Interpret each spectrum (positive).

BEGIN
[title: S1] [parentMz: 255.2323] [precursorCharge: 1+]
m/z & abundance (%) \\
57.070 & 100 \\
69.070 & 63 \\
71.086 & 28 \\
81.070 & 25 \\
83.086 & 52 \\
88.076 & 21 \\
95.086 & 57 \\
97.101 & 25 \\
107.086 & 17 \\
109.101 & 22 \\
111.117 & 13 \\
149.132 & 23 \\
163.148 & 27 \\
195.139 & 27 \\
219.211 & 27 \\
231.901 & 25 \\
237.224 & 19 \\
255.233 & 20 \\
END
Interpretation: Assigned ions: 219.211 C16H27+, 95.086 C7H11+, 83.086 C6H11+, 71.086 C5H11+, 69.070 C5H9+, 57.070 C4H9+. Composition C16H31O2+; not identified further. RT 7.7 min.

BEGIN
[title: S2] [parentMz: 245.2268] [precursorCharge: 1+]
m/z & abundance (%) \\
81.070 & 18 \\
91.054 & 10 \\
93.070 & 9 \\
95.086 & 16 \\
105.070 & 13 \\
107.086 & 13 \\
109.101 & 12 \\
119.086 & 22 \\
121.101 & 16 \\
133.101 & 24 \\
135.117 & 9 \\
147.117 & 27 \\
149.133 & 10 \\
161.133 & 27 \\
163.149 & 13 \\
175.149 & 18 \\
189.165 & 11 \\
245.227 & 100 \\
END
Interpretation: Assigned ions: 175.149 C13H19+, 161.133 C12H17+, 147.117 C11H15+, 133.101 C10H13+, 119.086 C9H11+, 81.070 C6H9+. Composition C18H29+; not identified further. May be an in-source fragment. RT 7.9 min.

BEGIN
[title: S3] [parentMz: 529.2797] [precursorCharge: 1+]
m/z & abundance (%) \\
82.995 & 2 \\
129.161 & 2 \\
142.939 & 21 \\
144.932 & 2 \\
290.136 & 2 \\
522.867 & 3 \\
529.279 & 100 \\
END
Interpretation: Unknown. RT 8.2 min.

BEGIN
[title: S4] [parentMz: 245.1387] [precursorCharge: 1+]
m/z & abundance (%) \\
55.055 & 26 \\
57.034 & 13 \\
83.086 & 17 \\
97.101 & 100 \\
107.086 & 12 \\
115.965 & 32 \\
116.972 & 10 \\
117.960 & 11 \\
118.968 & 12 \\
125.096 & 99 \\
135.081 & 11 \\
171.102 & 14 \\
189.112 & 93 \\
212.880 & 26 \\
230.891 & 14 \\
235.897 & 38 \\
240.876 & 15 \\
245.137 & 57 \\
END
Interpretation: Peaks explained: 189.112 C9H17O4+, 125.096 C8H13O+, 97.101 C7H13+. Composition C12H21O5+; not identified further. RT 8.5 min.

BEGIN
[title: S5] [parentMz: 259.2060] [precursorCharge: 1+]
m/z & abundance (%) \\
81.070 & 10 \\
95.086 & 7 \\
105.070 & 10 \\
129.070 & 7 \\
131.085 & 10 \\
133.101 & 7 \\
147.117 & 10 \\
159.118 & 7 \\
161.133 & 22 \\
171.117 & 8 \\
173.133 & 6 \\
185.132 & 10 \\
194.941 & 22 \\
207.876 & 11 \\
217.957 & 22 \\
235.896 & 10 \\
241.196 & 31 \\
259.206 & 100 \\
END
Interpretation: Composition C18H27O+; not identified further. RT 7.6 min.
Candidates for C18H26O [M+H]+, with the chance of each: CC12CCC3C4CCCC=C4CCC3C1CCC2=O, p=20% | CC12CC=C3C4CCCCC4CCC3C1CCC2=O, p=10% | CC12CCC3C4CCC=CC4CCC3C1CCC2=O, p=7% | none of these, p=63%

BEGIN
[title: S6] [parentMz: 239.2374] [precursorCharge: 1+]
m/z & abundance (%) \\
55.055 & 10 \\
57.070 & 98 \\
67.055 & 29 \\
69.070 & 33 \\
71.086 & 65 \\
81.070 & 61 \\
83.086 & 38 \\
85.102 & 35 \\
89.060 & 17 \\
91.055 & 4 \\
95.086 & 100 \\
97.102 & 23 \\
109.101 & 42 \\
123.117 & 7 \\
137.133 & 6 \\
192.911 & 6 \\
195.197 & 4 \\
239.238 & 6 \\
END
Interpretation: Assigned ions: 109.101 C8H13+, 95.086 C7H11+, 83.086 C6H11+, 81.070 C6H9+, 71.086 C5H11+, 57.070 C4H9+. Composition C16H31O+; not identified further. RT 7.8 min.

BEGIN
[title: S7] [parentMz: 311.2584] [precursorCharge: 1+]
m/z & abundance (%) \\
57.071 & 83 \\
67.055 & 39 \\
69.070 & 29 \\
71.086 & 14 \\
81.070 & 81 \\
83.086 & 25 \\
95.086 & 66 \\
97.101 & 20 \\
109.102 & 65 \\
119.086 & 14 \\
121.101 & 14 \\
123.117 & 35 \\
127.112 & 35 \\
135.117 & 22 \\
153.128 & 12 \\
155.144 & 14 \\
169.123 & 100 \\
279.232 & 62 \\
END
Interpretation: Composition C19H35O3+; not identified further. Class: Fatty Acyls. RT 8.1 min.

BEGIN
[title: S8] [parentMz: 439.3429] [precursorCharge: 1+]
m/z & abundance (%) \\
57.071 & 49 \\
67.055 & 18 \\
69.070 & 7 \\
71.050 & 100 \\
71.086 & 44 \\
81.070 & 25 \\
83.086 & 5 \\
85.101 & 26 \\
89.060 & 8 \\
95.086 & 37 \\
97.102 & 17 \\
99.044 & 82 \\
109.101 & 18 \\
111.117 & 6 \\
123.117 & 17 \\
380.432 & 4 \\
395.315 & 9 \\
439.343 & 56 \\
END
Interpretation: Fragments: 99.044 C5H7O2+, 71.086 C5H11+, 71.050 C4H7O+, 57.071 C4H9+. Composition C26H47O5+; not identified further. RT 7.6 min.

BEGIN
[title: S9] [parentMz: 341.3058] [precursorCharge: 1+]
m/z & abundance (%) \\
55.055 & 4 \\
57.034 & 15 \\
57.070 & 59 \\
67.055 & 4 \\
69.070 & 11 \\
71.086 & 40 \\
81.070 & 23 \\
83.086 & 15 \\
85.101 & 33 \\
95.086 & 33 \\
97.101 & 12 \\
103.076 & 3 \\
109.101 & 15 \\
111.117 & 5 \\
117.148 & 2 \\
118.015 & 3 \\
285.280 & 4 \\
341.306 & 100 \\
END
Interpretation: Composition C21H41O3+; not identified further. RT 8.4 min.

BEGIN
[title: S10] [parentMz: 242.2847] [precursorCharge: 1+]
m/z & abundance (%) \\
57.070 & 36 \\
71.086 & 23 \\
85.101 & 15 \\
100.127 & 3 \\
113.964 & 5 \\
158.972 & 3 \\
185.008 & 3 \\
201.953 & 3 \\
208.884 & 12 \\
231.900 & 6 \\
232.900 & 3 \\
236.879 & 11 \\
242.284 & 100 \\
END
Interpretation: Assigned ions: 85.101 C6H13+, 71.086 C5H11+, 57.070 C4H9+. Composition C16H36N+; not identified further. RT 8.4 min.

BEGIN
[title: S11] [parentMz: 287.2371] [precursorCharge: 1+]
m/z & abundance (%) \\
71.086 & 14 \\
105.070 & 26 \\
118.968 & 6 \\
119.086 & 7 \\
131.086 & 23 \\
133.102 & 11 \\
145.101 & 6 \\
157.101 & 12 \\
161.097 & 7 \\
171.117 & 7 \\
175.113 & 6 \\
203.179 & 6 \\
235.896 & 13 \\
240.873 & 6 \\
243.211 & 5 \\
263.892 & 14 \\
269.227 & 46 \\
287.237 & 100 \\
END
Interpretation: Composition C20H31O+; not identified further. RT 7.9 min.

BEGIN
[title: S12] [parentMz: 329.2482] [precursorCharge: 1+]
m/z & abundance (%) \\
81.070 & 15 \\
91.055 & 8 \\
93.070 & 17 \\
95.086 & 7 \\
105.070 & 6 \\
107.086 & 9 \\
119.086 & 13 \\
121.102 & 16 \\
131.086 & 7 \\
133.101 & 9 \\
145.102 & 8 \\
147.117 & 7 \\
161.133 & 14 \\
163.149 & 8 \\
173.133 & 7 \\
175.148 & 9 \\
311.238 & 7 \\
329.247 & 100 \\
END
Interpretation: Composition C22H33O2+; not identified further. RT 7.8 min.

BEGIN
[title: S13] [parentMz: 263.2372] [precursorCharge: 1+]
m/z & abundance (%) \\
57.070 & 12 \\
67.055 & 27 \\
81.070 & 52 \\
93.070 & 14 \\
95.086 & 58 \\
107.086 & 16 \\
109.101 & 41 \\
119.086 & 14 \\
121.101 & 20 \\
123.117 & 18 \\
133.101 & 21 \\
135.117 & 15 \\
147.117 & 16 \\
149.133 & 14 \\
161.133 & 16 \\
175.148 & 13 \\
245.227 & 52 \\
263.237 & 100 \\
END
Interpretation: Composition C18H31O+; not identified further. May be an in-source fragment. RT 7.9 min.

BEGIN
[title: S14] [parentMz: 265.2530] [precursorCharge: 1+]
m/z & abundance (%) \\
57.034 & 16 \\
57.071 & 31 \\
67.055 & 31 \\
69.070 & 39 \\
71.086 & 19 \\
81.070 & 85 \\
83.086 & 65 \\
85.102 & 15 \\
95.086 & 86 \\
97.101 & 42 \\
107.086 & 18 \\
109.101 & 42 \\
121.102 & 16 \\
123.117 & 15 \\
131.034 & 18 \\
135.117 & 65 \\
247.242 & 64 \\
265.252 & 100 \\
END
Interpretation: Lipid FA 18:1 (C18H34O2, [M+H-H2O]+), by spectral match. The chain is known only by its carbons and double bonds. RT 7.6 min.

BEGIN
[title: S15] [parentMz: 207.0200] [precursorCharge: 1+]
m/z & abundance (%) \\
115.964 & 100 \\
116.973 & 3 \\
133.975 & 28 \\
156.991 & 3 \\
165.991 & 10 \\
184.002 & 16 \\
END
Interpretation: Unassigned. RT 8.3 min.

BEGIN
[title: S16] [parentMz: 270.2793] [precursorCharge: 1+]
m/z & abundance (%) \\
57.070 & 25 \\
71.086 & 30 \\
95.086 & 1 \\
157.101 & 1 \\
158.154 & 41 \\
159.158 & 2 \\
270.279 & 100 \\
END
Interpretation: Ion C17H36NO+, likely [M+H]+ of C17H35NO; structure open. RT 7.8 min.
Candidates for C17H35NO [M+H]+, with the chance of each: N,N-bis(2-ethylhexyl)formamide, CCCCC(CC)CN(C=O)CC(CC)CCCC, p=28% | N,N-dioctylformamide, CCCCCCCCN(C=O)CCCCCCCC, p=6% | N-octylnonanamide, CCCCCCCCNC(=O)CCCCCCCC, p=4% | none of these, p=62%

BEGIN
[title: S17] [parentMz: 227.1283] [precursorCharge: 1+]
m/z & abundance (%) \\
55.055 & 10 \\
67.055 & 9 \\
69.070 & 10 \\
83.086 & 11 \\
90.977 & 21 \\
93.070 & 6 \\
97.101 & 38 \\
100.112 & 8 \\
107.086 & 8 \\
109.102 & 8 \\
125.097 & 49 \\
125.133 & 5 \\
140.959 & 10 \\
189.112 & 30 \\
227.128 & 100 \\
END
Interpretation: Composition C12H19O4+; not identified further. RT 8.4 min.

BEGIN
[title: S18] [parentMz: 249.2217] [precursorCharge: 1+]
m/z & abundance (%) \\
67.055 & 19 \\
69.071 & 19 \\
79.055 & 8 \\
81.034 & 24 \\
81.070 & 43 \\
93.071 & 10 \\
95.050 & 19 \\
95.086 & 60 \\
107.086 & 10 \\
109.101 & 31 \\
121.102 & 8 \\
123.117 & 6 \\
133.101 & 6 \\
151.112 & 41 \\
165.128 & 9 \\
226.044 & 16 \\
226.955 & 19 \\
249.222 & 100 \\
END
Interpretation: Peaks explained: 95.086 C7H11+, 81.070 C6H9+. Composition C17H29O+; not identified further. RT 7.6 min.

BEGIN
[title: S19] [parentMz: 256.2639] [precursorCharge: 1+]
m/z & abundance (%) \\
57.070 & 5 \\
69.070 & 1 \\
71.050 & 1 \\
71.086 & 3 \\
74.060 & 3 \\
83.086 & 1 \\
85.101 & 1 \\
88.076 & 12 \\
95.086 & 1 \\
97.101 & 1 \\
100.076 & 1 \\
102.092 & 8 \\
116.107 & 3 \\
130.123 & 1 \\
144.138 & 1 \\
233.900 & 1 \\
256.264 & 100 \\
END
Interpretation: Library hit: Palmitamide; C16H33NO; [M+H]+; CCCCCCCCCCCCCCCC(N)=O. Lipid shorthand: FA 16:0 amide. Chain isomers are possible. RT 7.6 min.

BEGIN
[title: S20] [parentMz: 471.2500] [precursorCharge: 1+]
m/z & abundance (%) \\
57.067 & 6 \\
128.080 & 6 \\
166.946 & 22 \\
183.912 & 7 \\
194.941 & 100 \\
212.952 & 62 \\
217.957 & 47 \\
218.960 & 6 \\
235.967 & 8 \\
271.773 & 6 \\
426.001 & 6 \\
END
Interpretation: Unassigned. RT 7.9 min.

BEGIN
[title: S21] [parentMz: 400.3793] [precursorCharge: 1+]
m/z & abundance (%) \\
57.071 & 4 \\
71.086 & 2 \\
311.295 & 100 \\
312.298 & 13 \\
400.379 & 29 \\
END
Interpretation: Composition C24H50NO3+; not identified further. RT 7.6 min.
Candidates for C24H50NO3 [M]+, with the chance of each: 2-hydroxyethyl-dimethyl-(2-octadecanoyloxyethyl)azanium, CCCCCCCCCCCCCCCCCC(=O)OCC[N+](C)(C)CCO, p=42% | none of these, p=58%

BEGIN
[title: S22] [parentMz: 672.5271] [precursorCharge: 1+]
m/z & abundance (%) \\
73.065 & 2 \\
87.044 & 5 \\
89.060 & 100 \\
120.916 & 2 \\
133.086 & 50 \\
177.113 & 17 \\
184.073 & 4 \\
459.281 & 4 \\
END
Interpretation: Ion C34H74NO11+, likely [M+NH4]+ of C34H70O11; structure open. Class: Organooxygen compounds. RT 7.7 min.
Candidates for C34H70O11 [M+NH4]+, with the chance of each: CCCCCCCCCCCCCCOCCOCCOCCOCCOCCOCCOCCOCCOCCOCCO, p=28% | CCCCCCCCCCCCC(C)OCCOCCOCCOCCOCCOCCOCCOCCOCCOCCO (in silico), p=5% | none of these, p=67%

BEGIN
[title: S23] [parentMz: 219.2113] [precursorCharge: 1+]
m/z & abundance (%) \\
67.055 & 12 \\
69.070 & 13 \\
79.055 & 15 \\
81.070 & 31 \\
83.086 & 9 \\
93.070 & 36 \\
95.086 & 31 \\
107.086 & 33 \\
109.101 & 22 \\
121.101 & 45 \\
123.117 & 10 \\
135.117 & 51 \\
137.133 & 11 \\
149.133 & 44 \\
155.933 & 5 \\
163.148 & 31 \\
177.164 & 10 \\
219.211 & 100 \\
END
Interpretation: Composition C16H27+; not identified further. RT 7.7 min.

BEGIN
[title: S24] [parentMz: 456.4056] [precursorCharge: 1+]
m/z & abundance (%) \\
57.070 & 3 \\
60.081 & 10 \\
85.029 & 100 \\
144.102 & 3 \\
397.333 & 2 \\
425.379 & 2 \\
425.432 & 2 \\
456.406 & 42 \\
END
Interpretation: Level 3: CAR 20:0 | C27H53NO4 | [M+H]+. Branching and the place of the chain on the backbone are not determined. RT 8.2 min.

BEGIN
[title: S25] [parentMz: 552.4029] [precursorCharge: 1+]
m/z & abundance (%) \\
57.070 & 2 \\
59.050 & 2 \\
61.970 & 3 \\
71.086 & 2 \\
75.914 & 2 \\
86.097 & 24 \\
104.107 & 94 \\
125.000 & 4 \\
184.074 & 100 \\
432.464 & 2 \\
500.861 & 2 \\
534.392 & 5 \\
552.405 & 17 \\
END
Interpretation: Level 3: LPC 20:0 | C28H58NO7P | [M+H]+. RT 7.6 min.

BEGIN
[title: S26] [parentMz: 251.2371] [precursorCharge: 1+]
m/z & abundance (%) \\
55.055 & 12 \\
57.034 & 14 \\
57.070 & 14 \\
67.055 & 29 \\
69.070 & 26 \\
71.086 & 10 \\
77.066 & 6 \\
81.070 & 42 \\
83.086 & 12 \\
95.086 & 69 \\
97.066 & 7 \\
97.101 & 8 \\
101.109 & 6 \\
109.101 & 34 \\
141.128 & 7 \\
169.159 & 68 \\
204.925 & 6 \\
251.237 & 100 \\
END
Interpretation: Composition C17H31O+; not identified further. RT 7.8 min.

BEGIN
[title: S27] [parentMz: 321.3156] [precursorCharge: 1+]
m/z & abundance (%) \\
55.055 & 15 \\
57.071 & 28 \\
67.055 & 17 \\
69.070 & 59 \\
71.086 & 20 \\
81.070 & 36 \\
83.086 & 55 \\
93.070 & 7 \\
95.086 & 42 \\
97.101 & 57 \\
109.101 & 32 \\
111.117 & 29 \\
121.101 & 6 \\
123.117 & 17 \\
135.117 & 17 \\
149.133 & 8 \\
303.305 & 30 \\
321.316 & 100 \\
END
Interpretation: Peaks explained: 97.101 C7H13+, 69.070 C5H9+. Composition C22H41O+; not identified further. RT 7.7 min.

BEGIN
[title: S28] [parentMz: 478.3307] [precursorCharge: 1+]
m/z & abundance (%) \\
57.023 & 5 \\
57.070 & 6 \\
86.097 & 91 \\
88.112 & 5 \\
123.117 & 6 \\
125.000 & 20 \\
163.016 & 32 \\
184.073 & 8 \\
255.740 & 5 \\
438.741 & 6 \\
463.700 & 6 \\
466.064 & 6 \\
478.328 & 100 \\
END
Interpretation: Composition C24H49NO6P+; not identified further. RT 8.6 min.

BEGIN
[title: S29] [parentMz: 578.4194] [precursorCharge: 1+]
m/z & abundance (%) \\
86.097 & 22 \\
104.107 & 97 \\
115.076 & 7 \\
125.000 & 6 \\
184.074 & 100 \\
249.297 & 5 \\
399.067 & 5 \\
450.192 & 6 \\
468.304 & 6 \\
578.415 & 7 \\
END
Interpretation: Peaks explained: 184.074 C5H15NO4P+, 104.107 C5H14NO+. LPC 22:1, C30H60NO7P, [M+H]+; lysophosphatidylcholine by its class-specific fragments. RT 7.7 min.

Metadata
Species: Mus musculus
Instrument: Q Exactive
Preparation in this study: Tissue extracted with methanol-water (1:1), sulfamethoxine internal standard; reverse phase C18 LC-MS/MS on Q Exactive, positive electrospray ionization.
Run details: sex: female; method: C18 reverse phase, positive ESI, Q Exactive; extract: methanol-water (1:1); material: vagina
Data set: ABX 3D Mouse Plates 17-21
